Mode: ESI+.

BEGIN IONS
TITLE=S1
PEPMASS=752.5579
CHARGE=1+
67.0546 4 C5H7+
81.0702 20 C6H9+
95.0858 27 C7H11+
107.0857 14 C8H11+
119.0853 19 C9H11+
129.0544 12 C6H9O3+
133.1012 15 C10H13+
147.1169 7 C11H15+
157.1010 5 C12H13+
168.0789 28 C5H15NO3P+
184.0733 86
294.3148 20 C20H40N+
361.2733 100 C23H37O3+
392.2917 62 C20H43NO4P+
611.5369 27
752.5563 97 C43H79NO7P+ (precursor)
END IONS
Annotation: The ion is C43H79NO7P+. Estimated probability 1.00. It comes off at 1040 s.

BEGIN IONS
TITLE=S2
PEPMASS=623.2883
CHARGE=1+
184.0736 4
393.9702 5
455.9880 3
545.2548 35
573.2512 11 C32H34FN4O5+
605.2751 11 C33H38FN4O6+
623.2847 100 C33H40FN4O7+ (precursor)
END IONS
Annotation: Formula C33H39FN4O7 ([M+H]+), rings plus double bonds: 16. No structure assigned. It comes off at 1051 s.

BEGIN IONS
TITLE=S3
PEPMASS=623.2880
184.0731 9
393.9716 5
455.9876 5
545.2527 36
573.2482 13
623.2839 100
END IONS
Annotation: Unassigned. It comes off at 1054 s.

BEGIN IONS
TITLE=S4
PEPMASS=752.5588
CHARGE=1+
67.0546 5 C5H7+
81.0702 19 C6H9+
95.0860 20 C7H11+
105.0702 14 C8H9+
109.1013 13 C8H13+
121.1014 18 C9H13+
129.0553 12 C6H9O3+
135.1172 12 C10H15+
147.1175 8 C11H15+
157.1020 5 C12H13+
168.0786 26 C5H15NO3P+
184.0736 51
203.1797 15 C15H23+
294.3163 19 C20H40N+
307.2998 12 C21H39O+
361.2735 100 C23H37O3+
392.2930 53 C20H43NO4P+
611.5375 23 C41H71O3+
752.5561 91 C43H79NO7P+ (precursor)
END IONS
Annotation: The ion is C43H79NO7P+. Estimated probability 1.00. It comes off at 1055 s.

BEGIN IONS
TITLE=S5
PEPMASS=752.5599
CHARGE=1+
67.0550 5 C5H7+
79.0546 16 C6H7+
95.0861 20 C7H11+
107.0857 13 C8H11+
121.1012 17 C9H13+
129.0548 14 C6H9O3+
133.1015 15 C10H13+
147.1163 7 C11H15+
157.1014 4
161.1332 6 C12H17+
168.0784 18 C5H15NO3P+
184.0732 38
203.1795 14 C15H23+
294.3156 21 C20H40N+
307.3004 15 C21H39O+
330.2802 7 C22H36NO+
361.2734 100 C23H37O3+
392.2914 56 C20H43NO4P+
611.5375 23 C41H71O3+
752.5555 93 C43H79NO7P+ (precursor)
END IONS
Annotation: The ion is C43H79NO7P+. Class: Glycerophospholipids. Estimated probability 1.00. It comes off at 1067 s.

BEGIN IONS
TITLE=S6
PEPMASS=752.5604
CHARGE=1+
67.0542 7 C5H7+
81.0699 18 C6H9+
83.0856 5 C6H11+
95.0857 24 C7H11+
105.0699 13 C8H9+
109.1012 13 C8H13+
119.0852 17 C9H11+
133.1016 14 C10H13+
135.1168 10 C10H15+
147.1170 7 C11H15+
149.1326 4 C11H17+
157.1007 4 C12H13+
168.0782 16 C5H15NO3P+
184.0729 34
185.1324 4
203.1798 16 C15H23+
294.3150 23 C20H40N+
307.2993 15 C21H39O+
361.2733 100 C23H37O3+
392.2918 60 C20H43NO4P+
484.2814 14 C25H43NO6P+
611.5366 23
752.5565 97 C43H79NO7P+ (precursor)
END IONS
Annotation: The ion is C43H79NO7P+. Estimated probability 1.00. It comes off at 1069 s.

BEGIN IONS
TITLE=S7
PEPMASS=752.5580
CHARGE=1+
81.0702 16 C6H9+
95.0862 20 C7H11+
107.0859 14 C8H11+
119.0858 18 C9H11+
129.0552 11 C6H9O3+
133.1015 12 C10H13+
135.1170 9 C10H15+
147.1174 8 C11H15+
157.1018 4
161.1331 4 C12H17+
168.0787 14 C5H15NO3P+
184.0739 31
203.1802 13 C15H23+
294.3160 18 C20H40N+
307.2998 13 C21H39O+
330.2802 6 C22H36NO+
361.2740 100 C23H37O3+
392.2926 54 C20H43NO4P+
484.2827 13 C25H43NO6P+
611.5385 23 C41H71O3+
752.5574 90 C43H79NO7P+ (precursor)
END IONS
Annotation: The ion is C43H79NO7P+. Estimated probability 1.00. It comes off at 1070 s.

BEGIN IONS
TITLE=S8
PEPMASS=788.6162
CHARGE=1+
86.0968 4
184.0734 100
344.3529 14 C21H46NO2+
786.5968 2
788.6140 14 C44H87NO8P+ (precursor)
END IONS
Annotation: C44H87NO8P+; most likely C44H86NO8P as [M+H]+. No structure assigned. Estimated probability 0.93. It comes off at 1073 s.

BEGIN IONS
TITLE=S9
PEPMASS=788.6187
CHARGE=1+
86.0967 3
124.9998 3
184.0734 100
344.3525 16 C21H46NO2+
788.6123 16 C44H87NO8P+ (precursor)
END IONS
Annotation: C44H87NO8P+; most likely C44H86NO8P as [M+H]+. No structure assigned. Class: Glycerophospholipids. Estimated probability 0.97. It comes off at 1075 s.

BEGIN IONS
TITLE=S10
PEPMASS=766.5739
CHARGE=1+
86.0969 4 C5H12N+
125.0002 3
184.0737 100
185.0767 5
766.5730 14 C44H81NO7P+ (precursor)
END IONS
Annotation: ether phosphatidylcholine; PC O-36:5; C44H80NO7P; [M+H]+. It comes off at 1080 s.

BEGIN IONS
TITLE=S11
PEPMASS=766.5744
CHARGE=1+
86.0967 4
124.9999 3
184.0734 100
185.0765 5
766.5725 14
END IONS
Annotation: ether phosphatidylcholine; PC O-36:5; C44H80NO7P; [M+H]+. Sum composition; the individual chains are not resolved. It comes off at 1081 s.

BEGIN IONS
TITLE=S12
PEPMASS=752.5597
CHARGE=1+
67.0541 6 C5H7+
81.0698 17 C6H9+
95.0854 22 C7H11+
107.0860 13 C8H11+
121.1012 20 C9H13+
129.0550 16 C6H9O3+
133.1012 14 C10H13+
135.1170 9 C10H15+
147.1167 9 C11H15+
157.1017 5 C12H13+
168.0782 19 C5H15NO3P+
184.0732 32
203.1791 19 C15H23+
294.3161 23 C20H40N+
307.2994 19 C21H39O+
361.2734 97 C23H37O3+
392.2927 56 C20H43NO4P+
611.5367 25
752.5558 100 C43H79NO7P+ (precursor)
END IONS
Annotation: The ion is C43H79NO7P+. Estimated probability 1.00. It comes off at 1082 s.

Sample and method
Species: Orbicella faveolata
Acquired on: impact II
Study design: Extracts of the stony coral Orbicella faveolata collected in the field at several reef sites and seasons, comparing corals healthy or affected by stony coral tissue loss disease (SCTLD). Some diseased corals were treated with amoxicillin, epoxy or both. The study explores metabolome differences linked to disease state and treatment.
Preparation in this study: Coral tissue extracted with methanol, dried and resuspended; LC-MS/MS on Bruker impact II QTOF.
Health: healthy (SCTLD absent)
Time: Fall
Material: coral tissue extract
Setting: Sand
Title: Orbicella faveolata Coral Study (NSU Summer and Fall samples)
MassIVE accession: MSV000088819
